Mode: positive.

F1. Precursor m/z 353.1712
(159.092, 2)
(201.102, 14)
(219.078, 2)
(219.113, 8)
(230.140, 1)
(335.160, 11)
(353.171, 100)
Likely formula C17H24N2O6 ([M+H]+, ion C17H25N2O6+). Retention 1.7 min.
Fragment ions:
159.092 C10H11N2+ loss of C7H14O6
201.102 C12H13N2O+ loss of C5H12O5
219.113 C12H15N2O2+ loss of C5H10O4
230.140 C11H20NO4+ loss of C6H5NO2
335.160 C17H23N2O5+ loss of H2O
353.171 C17H25N2O6+ (precursor)

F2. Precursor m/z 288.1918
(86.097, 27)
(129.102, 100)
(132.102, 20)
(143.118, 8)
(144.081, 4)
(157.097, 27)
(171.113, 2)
Likely formula C13H25N3O4 ([M+H]+, ion C13H26N3O4+). Class: Carboxylic acids and derivatives. Retention 1.7 min.
Fragment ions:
86.097 C5H12N+
129.102 C6H13N2O+ loss of C7H13NO3
132.102 C6H14NO2+ loss of C7H12N2O2
143.118 C7H15N2O+ loss of C6H11NO3
157.097 C7H13N2O2+ loss of C6H13NO2
Chance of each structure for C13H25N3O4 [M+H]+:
Gly-Val-Leu, CC(C)CC(NC(=O)C(NC(=O)CN)C(C)C)C(=O)O: 0.32
Gly-Val-Ile, CCC(C)C(NC(=O)C(NC(=O)CN)C(C)C)C(=O)O: 0.07
something else: 0.61

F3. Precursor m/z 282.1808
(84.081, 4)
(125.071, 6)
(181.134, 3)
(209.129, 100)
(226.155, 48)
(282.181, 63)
Likely formula C14H23N3O3 ([M+H]+, ion C14H24N3O3+). Retention 1.7 min.
Fragment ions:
84.081 C5H10N+ loss of C9H14N2O3
125.071 C6H9N2O+ loss of C8H15NO2
209.129 C11H17N2O2+ loss of C3H7NO
226.155 C11H20N3O2+ loss of C3H4O
282.181 C14H24N3O3+ (precursor)

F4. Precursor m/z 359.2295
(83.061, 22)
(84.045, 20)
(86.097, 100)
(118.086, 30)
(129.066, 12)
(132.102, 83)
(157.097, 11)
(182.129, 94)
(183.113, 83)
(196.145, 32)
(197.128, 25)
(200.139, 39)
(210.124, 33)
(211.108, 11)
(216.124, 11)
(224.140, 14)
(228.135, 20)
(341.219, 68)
Likely formula C16H30N4O5 ([M+H]+, ion C16H31N4O5+). Retention 1.7 min.
Fragment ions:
83.061 C4H7N2+
84.045 C4H6NO+
86.097 C5H12N+
118.086 C5H12NO2+
129.066 C5H9N2O2+
132.102 C6H14NO2+
157.097 C7H13N2O2+
182.129 C9H16N3O+ loss of C7H15NO4
183.113 C9H15N2O2+ loss of C7H16N2O3
196.145 C10H18N3O+ loss of C6H13NO4
197.128 C10H17N2O2+ loss of C6H14N2O3
200.139 C9H18N3O2+ loss of C7H13NO3
210.124 C10H16N3O2+ loss of C6H15NO3
211.108 C10H15N2O3+ loss of C6H16N2O2
216.124 C10H18NO4+ loss of C6H13N3O
224.140 C11H18N3O2+ loss of C5H13NO3
228.135 C10H18N3O3+ loss of C6H13NO2
341.219 C16H29N4O4+ loss of H2O

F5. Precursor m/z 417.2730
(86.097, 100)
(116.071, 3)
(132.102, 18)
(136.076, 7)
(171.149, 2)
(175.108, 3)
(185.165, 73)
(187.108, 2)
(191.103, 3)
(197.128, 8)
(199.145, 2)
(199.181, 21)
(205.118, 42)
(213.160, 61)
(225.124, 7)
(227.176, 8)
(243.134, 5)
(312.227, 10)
Likely formula C19H36N4O6 ([M+H]+, ion C19H37N4O6+). Class: Polypeptides. Retention 1.8 min.
Fragment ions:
86.097 C5H12N+
132.102 C6H14NO2+
136.076 C8H10NO+
185.165 C10H21N2O+
197.128 C10H17N2O2+
199.181 C11H23N2O+
205.118 C8H17N2O4+
213.160 C11H21N2O2+
225.124 C11H17N2O3+ loss of C8H20N2O3
227.176 C12H23N2O2+ loss of C7H14N2O4
243.134 C11H19N2O4+ loss of C8H18N2O2
312.227 C16H30N3O3+ loss of C3H7NO3

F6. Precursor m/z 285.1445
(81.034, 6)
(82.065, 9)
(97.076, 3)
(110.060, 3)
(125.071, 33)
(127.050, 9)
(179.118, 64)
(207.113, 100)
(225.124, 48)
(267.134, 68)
Likely formula C13H20N2O5 ([M+H]+, ion C13H21N2O5+). Retention 1.8 min.
Fragment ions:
81.034 C5H5O+
82.065 C5H8N+
125.071 C6H9N2O+ loss of C7H12O4
127.050 C5H7N2O2+ loss of C8H14O3
179.118 C10H15N2O+ loss of C3H6O4
207.113 C11H15N2O2+ loss of C2H6O3
225.124 C11H17N2O3+ loss of C2H4O2
267.134 C13H19N2O4+ loss of H2O

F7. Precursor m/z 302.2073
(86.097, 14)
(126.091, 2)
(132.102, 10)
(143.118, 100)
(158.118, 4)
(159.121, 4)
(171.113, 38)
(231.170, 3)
Likely formula C14H27N3O4 ([M+H]+, ion C14H28N3O4+). Retention 1.8 min.
Fragment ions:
86.097 C5H12N+
132.102 C6H14NO2+ loss of C8H14N2O2
143.118 C7H15N2O+ loss of C7H13NO3
171.113 C8H15N2O2+ loss of C6H13NO2
Chance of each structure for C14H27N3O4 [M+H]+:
Ala-Val-Leu, CC(C)CC(NC(=O)C(NC(=O)C(C)N)C(C)C)C(=O)O: 0.09
Ala-Val-Ile, CCC(C)C(NC(=O)C(NC(=O)C(C)N)C(C)C)C(=O)O: 0.06
something else: 0.85

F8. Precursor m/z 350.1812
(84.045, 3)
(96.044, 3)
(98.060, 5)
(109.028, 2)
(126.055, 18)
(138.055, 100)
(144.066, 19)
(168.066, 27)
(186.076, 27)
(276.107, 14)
Likely formula C15H27NO8 ([M+H]+, ion C15H28NO8+). Class: Organooxygen compounds. Retention 1.8 min.
Fragment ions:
98.060 C5H8NO+
126.055 C6H8NO2+
138.055 C7H8NO2+
144.066 C6H10NO3+
168.066 C8H10NO3+ loss of C7H18O5
186.076 C8H12NO4+ loss of C7H16O4
276.107 C11H18NO7+ loss of C4H10O

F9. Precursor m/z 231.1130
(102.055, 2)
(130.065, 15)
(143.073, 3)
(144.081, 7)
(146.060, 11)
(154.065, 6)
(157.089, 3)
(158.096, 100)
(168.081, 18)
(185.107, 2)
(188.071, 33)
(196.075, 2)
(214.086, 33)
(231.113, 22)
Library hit: Tetrahydroharman-3-carboxylic acid; C13H14N2O2; [M+H]+; c1cccc2[nH]c3c(c12)CC(C(=O)O)NC3C. Compound class: Harmala alkaloids. Retention 1.8 min.
Fragment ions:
102.055 C4H8NO2+ loss of C9H7N
130.065 C9H8N+ indolylmethyl (quinolinium)
144.081 C10H10N+ loss of C3H5NO2
146.060 C9H8NO+ loss of C4H7NO
154.065 C11H8N+ loss of C2H7NO2
158.096 C11H12N+ loss of C2H3NO2
168.081 C12H10N+ loss of CH5NO2
185.107 C12H13N2+ loss of CH2O2
188.071 C11H10NO2+ loss of C2H5N
196.075 C13H10NO+ loss of H2O + NH3
214.086 C13H12NO2+ loss of NH3
231.113 C13H15N2O2+ (precursor)

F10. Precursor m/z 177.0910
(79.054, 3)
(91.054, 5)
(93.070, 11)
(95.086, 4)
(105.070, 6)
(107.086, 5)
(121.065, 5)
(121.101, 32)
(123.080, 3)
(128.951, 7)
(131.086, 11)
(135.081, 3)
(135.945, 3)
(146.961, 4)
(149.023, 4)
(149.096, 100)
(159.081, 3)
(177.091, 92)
Composition C11H13O2+; not identified further. Retention 1.8 min.
Fragment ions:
91.054 C7H7+ loss of C4H6O2
93.070 C7H9+ loss of C4H4O2
105.070 C8H9+ loss of C3H4O2
107.086 C8H11+ loss of C3H2O2
121.065 C8H9O+ loss of C3H4O
121.101 C9H13+ loss of C2O2
131.086 C10H11+ loss of CH2O2
149.096 C10H13O+ loss of CO
177.091 C11H13O2+ (precursor)

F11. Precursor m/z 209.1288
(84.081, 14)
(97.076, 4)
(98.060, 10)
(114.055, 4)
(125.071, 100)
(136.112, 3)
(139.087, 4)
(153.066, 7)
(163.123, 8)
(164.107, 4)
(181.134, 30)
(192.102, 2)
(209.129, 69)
Composition C11H17N2O2+; not identified further. Class: Carboxylic acids and derivatives. Retention 1.9 min.
Fragment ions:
84.081 C5H10N+ loss of C6H7NO2
97.076 C5H9N2+ loss of C6H8O2
98.060 C5H8NO+ loss of C6H9NO
125.071 C6H9N2O+ loss of C5H8O
153.066 C7H9N2O2+ loss of C4H8
163.123 C10H15N2+ loss of CH2O2
164.107 C10H14NO+ loss of CH3NO
181.134 C10H17N2O+ loss of CO
209.129 C11H17N2O2+ (precursor)

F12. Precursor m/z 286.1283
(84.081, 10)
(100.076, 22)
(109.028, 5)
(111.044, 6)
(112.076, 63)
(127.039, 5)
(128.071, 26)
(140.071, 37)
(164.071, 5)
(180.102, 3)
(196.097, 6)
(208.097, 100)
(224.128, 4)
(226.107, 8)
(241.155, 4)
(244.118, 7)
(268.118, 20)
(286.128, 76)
Composition C13H20NO6+; not identified further. Retention 1.9 min.
Fragment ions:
84.081 C5H10N+
100.076 C5H10NO+ loss of C8H10O5
109.028 C6H5O2+ loss of C7H15NO4
111.044 C6H7O2+ loss of C7H13NO4
112.076 C6H10NO+ loss of C7H10O5
127.039 C6H7O3+ loss of C7H13NO3
128.071 C6H10NO2+ loss of C7H10O4
140.071 C7H10NO2+ loss of C6H10O4
164.071 C9H10NO2+ loss of C4H10O4
196.097 C10H14NO3+ loss of C3H6O3
208.097 C11H14NO3+ loss of C2H6O3
226.107 C11H16NO4+ loss of C2H4O2
244.118 C11H18NO5+ loss of C2H2O
268.118 C13H18NO5+ loss of H2O
286.128 C13H20NO6+ (precursor)

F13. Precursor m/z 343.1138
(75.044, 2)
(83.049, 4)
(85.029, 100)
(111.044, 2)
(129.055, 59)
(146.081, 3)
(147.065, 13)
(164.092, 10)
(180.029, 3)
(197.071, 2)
Likely formula C14H15NO8 ([M+NH4]+, ion C14H19N2O8+). Retention 1.9 min.
Fragment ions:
85.029 C4H5O2+
129.055 C6H9O3+
147.065 C6H11O4+ loss of C8H8N2O4
164.092 C6H14NO4+ loss of C8H5NO4
Chance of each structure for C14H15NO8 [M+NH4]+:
CC1OC(Oc2cccc3c(=O)[nH]c(=O)oc23)C(O)C(O)C1O: 0.27
something else: 0.73

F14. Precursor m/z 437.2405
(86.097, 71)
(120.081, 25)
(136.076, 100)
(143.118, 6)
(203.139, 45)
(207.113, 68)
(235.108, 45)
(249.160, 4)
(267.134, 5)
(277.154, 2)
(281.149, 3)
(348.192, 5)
Likely formula C21H32N4O6 ([M+H]+, ion C21H33N4O6+). Class: Polypeptides. Retention 1.9 min.
Fragment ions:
86.097 C5H12N+
120.081 C8H10N+
136.076 C8H10NO+
143.118 C7H15N2O+
203.139 C9H19N2O3+
207.113 C11H15N2O2+
235.108 C12H15N2O3+
249.160 C14H21N2O2+ loss of C7H12N2O4
267.134 C13H19N2O4+ loss of C8H14N2O2
348.192 C18H26N3O4+ loss of C3H7NO2

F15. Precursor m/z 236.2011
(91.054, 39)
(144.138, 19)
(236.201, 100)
Likely formula C15H25NO ([M+H]+, ion C15H26NO+). Retention 1.9 min.
Fragment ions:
91.054 C7H7+ loss of C8H19NO
144.138 C8H18NO+ loss of C7H8
236.201 C15H26NO+ (precursor)

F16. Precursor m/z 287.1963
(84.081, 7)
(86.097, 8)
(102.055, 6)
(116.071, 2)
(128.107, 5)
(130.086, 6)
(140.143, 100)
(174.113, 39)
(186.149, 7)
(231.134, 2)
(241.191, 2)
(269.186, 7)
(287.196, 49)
Likely formula C14H26N2O4 ([M+H]+, ion C14H27N2O4+). Class: Carboxylic acids and derivatives. Retention 1.9 min.
Fragment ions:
84.081 C5H10N+
86.097 C5H12N+
102.055 C4H8NO2+ loss of C10H19NO2
128.107 C7H14NO+ loss of C7H13NO3
130.086 C6H12NO2+ loss of C8H15NO2
140.143 C9H18N+ loss of C5H9NO4
174.113 C8H16NO3+ loss of C6H11NO
186.149 C10H20NO2+ loss of C4H7NO2
269.186 C14H25N2O3+ loss of H2O
287.196 C14H27N2O4+ (precursor)

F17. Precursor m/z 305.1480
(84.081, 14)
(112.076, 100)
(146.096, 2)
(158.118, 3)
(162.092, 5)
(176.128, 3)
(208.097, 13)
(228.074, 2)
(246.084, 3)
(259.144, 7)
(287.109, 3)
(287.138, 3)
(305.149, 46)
Likely formula C16H20N2O4 ([M+H]+, ion C16H21N2O4+). Retention 1.9 min.
Fragment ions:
84.081 C5H10N+
112.076 C6H10NO+ loss of C10H11NO3
162.092 C10H12NO+ loss of C6H9NO3
208.097 C11H14NO3+ loss of C5H7NO
259.144 C15H19N2O2+ loss of CH2O2
305.149 C16H21N2O4+ (precursor)
Chance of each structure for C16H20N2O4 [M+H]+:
CC(=O)N1CCCC1C(=O)NC(Cc1ccccc1)C(=O)O: 0.23
CC(=O)NC(Cc1ccccc1)C(=O)N1CCCC1C(=O)O: 0.04
something else: 0.73

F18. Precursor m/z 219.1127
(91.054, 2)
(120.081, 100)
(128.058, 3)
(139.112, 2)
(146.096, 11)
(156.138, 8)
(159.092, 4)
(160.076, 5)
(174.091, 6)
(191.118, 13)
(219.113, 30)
Likely formula C12H14N2O2 ([M+H]+, ion C12H15N2O2+). Class: Carboxylic acids and derivatives. Retention 1.9 min.
Fragment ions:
120.081 C8H10N+ loss of C4H5NO2
146.096 C10H12N+ loss of C2H3NO2
160.076 C10H10NO+ loss of C2H5NO
174.091 C11H12NO+ loss of CH3NO
191.118 C11H15N2O+ loss of CO
219.113 C12H15N2O2+ (precursor)
Chance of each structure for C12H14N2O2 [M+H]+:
Cyclo(L-Phe-Ala), CC1NC(=O)C(Cc2ccccc2)NC1=O: 0.31
something else: 0.69

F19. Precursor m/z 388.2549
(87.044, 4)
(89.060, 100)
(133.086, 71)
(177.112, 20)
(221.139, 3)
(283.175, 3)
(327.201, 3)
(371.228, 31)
Best structure, with high confidence: Octaethylene glycol, OCCOCCOCCOCCOCCOCCOCCOCCO (C16H34O9, [M+NH4]+). Class: Organooxygen compounds. Retention 2.0 min.
Fragment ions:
89.060 C4H9O2+ (piece *CCOCCO)
133.086 C6H13O3+ (piece *CCOCCOCCO)
177.112 C8H17O4+ (piece *CCOCCOCCOCCO)
371.228 C16H35O9+ loss of NH3
Chance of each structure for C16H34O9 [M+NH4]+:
Octaethylene glycol, OCCOCCOCCOCCOCCOCCOCCOCCO: 0.92
something else: 0.08

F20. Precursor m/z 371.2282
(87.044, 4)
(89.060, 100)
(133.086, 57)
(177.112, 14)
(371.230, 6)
Best structure, with high confidence: Octaethylene glycol, OCCOCCOCCOCCOCCOCCOCCOCCO (C16H34O9, [M+H]+). Class: Organooxygen compounds. Retention 2.0 min.
Fragment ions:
87.044 C4H7O2+
89.060 C4H9O2+ (piece *CCOCCO)
133.086 C6H13O3+ (piece *CCOCCOCCO)
177.112 C8H17O4+ (piece *CCOCCOCCOCCO)
371.230 C16H35O9+ (precursor)
Chance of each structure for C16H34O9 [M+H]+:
Octaethylene glycol, OCCOCCOCCOCCOCCOCCOCCOCCO: 0.92
something else: 0.08

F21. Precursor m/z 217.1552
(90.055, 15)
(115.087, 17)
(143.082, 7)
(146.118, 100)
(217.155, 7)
Likely formula C10H20N2O3 ([M+H]+, ion C10H21N2O3+). Class: Carboxylic acids and derivatives. Retention 2.0 min.
Fragment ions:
90.055 C3H8NO2+ loss of C7H13NO
115.087 C5H11N2O+ loss of C5H10O2
143.082 C6H11N2O2+ loss of C4H10O
146.118 C7H16NO2+ loss of C3H5NO
217.155 C10H21N2O3+ (precursor)
Chance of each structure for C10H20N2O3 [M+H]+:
CCCCOC(=O)C(C)NC(=O)C(C)N (in silico): 0.14
CC(C)COC(=O)C(C)NC(=O)C(C)N: 0.10
something else: 0.76

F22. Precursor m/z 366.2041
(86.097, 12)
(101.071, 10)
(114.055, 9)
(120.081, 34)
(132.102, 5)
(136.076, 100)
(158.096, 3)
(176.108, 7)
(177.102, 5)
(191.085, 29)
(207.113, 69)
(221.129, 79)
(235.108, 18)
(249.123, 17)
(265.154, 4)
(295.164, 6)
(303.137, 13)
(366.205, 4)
Likely formula C18H27N3O5 ([M+H]+, ion C18H28N3O5+). Retention 2.0 min.
Fragment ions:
86.097 C5H12N+
101.071 C4H9N2O+
114.055 C5H8NO2+
120.081 C8H10N+
132.102 C6H14NO2+
136.076 C8H10NO+
176.108 C11H14NO+ loss of C7H14N2O4
177.102 C10H13N2O+ loss of C8H15NO4
191.085 C15H11+ loss of C3H17N3O5
207.113 C11H15N2O2+ loss of C7H13NO3
221.129 C12H17N2O2+ loss of C6H11NO3
235.108 C12H15N2O3+ loss of C6H13NO2
249.123 C13H17N2O3+ loss of C5H11NO2
265.154 C14H21N2O3+ loss of C4H7NO2
295.164 C15H23N2O4+ loss of C3H5NO
366.205 C18H28N3O5+ (precursor)

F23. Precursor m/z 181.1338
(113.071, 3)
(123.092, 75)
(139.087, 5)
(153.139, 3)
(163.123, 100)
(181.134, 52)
Likely formula C10H16N2O ([M+H]+, ion C10H17N2O+). Retention 2.0 min.
Fragment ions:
123.092 C7H11N2+ loss of C3H6O
139.087 C7H11N2O+ loss of C3H6
163.123 C10H15N2+ loss of H2O
181.134 C10H17N2O+ (precursor)
Chance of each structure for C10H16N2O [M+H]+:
2-(5-Isopropyl-pyrazin-2-yl)-propan-2-ol, CC(C)c1cnc(C(C)(C)O)cn1: 0.12
something else: 0.88

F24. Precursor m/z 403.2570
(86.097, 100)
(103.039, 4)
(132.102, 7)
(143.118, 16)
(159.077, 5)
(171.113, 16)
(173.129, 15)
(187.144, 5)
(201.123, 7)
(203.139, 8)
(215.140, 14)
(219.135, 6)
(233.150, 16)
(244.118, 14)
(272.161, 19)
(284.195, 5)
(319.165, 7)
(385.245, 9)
Likely formula C18H34N4O6 ([M+H]+, ion C18H35N4O6+). Class: Polypeptides. Retention 2.0 min.
Fragment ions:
86.097 C5H12N+
103.039 C4H7O3+
132.102 C6H14NO2+
143.118 C7H15N2O+
159.077 C6H11N2O3+
171.113 C8H15N2O2+
173.129 C8H17N2O2+
187.144 C9H19N2O2+
201.123 C9H17N2O3+
203.139 C9H19N2O3+
215.140 C10H19N2O3+ loss of C8H16N2O3
219.135 C9H19N2O4+ loss of C9H16N2O2
233.150 C10H21N2O4+ loss of C8H14N2O2
244.118 C11H18NO5+ loss of C7H17N3O
272.161 C12H22N3O4+ loss of C6H13NO2
385.245 C18H33N4O5+ loss of H2O

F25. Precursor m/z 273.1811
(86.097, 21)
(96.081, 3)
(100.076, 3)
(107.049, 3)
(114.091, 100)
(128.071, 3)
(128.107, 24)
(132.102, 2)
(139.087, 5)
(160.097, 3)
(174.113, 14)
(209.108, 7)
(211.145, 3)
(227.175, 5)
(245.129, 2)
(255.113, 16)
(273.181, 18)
Likely formula C13H24N2O4 ([M+H]+, ion C13H25N2O4+). Retention 2.0 min.
Fragment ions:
86.097 C5H12N+ loss of C8H13NO4
114.091 C6H12NO+ loss of C7H13NO3
128.107 C7H14NO+ loss of C6H11NO3
139.087 C7H11N2O+ loss of C6H14O3
174.113 C8H16NO3+ loss of C5H9NO
227.175 C12H23N2O2+ loss of CH2O2
273.181 C13H25N2O4+ (precursor)

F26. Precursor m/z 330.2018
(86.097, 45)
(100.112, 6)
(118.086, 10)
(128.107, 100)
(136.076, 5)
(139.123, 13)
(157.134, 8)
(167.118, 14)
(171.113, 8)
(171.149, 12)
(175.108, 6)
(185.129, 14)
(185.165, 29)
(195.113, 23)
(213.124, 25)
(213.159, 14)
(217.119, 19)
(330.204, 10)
Likely formula C15H27N3O5 ([M+H]+, ion C15H28N3O5+). Retention 2.0 min.
Fragment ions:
86.097 C5H12N+
100.112 C6H14N+
118.086 C5H12NO2+
128.107 C7H14NO+
136.076 C8H10NO+ loss of C7H18N2O4
139.123 C8H15N2+ loss of C7H13NO5
157.134 C8H17N2O+ loss of C7H11NO4
167.118 C9H15N2O+ loss of C6H13NO4
171.113 C8H15N2O2+ loss of C7H13NO3
171.149 C9H19N2O+ loss of C6H9NO4
175.108 C7H15N2O3+ loss of C8H13NO2
185.129 C9H17N2O2+ loss of C6H11NO3
185.165 C10H21N2O+ loss of C5H7NO4
195.113 C10H15N2O2+ loss of C5H13NO3
213.124 C10H17N2O3+ loss of C5H11NO2
213.159 C11H21N2O2+ loss of C4H7NO3
217.119 C9H17N2O4+ loss of C6H11NO
330.204 C15H28N3O5+ (precursor)

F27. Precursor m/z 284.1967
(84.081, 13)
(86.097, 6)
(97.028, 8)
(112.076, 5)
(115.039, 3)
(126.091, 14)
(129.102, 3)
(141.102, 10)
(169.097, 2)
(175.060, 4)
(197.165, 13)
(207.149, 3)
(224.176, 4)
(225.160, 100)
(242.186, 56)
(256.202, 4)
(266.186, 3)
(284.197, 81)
Likely formula C14H25N3O3 ([M+H]+, ion C14H26N3O3+). Retention 2.0 min.
Fragment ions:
84.081 C5H10N+
86.097 C5H12N+ loss of C9H14N2O3
97.028 C5H5O2+ loss of C9H21N3O
112.076 C6H10NO+ loss of C8H16N2O2
126.091 C7H12NO+ loss of C7H14N2O2
141.102 C7H13N2O+ loss of C7H13NO2
197.165 C11H21N2O+ loss of C3H5NO2
224.176 C12H22N3O+ loss of C2H4O2
225.160 C12H21N2O2+ loss of C2H5NO
242.186 C12H24N3O2+ loss of C2H2O
256.202 C13H26N3O2+ loss of CO
284.197 C14H26N3O3+ (precursor)
Chance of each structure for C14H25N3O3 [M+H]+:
CC(=O)NCCCCC1NC(=O)C(CC(C)C)NC1=O (in silico): 0.13
something else: 0.87

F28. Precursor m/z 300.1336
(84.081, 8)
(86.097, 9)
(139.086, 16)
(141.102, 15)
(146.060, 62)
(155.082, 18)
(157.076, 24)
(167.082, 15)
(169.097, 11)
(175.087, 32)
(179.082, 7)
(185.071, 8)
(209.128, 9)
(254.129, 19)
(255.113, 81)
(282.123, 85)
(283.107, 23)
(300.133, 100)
Likely formula C16H17N3O3 ([M+H]+, ion C16H18N3O3+). Retention 2.1 min.
Fragment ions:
84.081 C5H10N+
86.097 C5H12N+
139.086 C7H11N2O+ loss of C9H7NO2
141.102 C7H13N2O+ loss of C9H5NO2
146.060 C9H8NO+ loss of C7H10N2O2
155.082 C7H11N2O2+ loss of C9H7NO
157.076 C10H9N2+ loss of C6H9NO3
167.082 C8H11N2O2+ loss of C8H7NO
169.097 C8H13N2O2+ loss of C8H5NO
175.087 C10H11N2O+ loss of C6H7NO2
179.082 C9H11N2O2+ loss of C7H7NO
185.071 C11H9N2O+ loss of C5H9NO2
254.129 C15H16N3O+ loss of CH2O2
255.113 C15H15N2O2+ loss of CH3NO
282.123 C16H16N3O2+ loss of H2O
283.107 C16H15N2O3+ loss of NH3
300.133 C16H18N3O3+ (precursor)
Chance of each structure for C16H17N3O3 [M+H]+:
O=C1C2CC3(O)c4ccccc4NC3N2C(=O)C2CCCN12: 0.50
O=C1C(CC23OC2Nc2ccccc23)N=C(O)C2CCCN12 (in silico): 0.04
something else: 0.46

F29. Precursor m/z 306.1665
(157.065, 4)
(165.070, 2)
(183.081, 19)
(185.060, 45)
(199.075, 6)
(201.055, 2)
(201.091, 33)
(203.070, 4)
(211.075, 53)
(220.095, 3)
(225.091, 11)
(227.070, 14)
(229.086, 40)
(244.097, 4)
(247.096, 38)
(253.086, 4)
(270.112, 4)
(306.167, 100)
No confident match or formula. Retention 2.1 min.

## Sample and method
Sample origin: Amycolatopsis
Instrument: Q-Exactive
Preparation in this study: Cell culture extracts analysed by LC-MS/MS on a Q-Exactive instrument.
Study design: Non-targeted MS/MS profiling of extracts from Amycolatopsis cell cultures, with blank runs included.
Material: cell culture extract
Method: Q-Exactive LC-MS/MS
Dataset: Amycolatopsis Extracts
Tags: Amycolatopsis, LC-MS/MS, extracts
Accession: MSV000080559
